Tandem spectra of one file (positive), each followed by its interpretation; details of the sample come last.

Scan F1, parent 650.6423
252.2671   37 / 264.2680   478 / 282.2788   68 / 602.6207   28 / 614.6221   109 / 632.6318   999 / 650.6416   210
Head-group and chain ions give ceramide: Cer 18:1;O2/24:0, C42H83NO3, [M+H]+. Retention 9.0 min.
Peak assignments: 650.6416: C42H84NO3+ (precursor); 632.6318: C42H82NO2+ (H2O lost); 614.6221: C42H80NO+ (2 H2O lost); 282.2788: C18H36NO+; 264.2680: C18H34N+

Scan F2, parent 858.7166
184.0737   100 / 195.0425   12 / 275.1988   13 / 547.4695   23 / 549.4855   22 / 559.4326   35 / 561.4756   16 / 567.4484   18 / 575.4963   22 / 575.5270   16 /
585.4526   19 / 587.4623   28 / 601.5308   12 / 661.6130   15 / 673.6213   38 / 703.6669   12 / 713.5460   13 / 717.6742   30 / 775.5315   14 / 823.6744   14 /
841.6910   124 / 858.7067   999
No confident match or formula. Retention 9.0 min.

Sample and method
This injection: method: positive ion mode; run type: pooled QC
Data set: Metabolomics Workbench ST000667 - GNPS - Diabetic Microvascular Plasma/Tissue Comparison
Keywords: Metabolomics Workbench, ST000667, MS analysis
Accession: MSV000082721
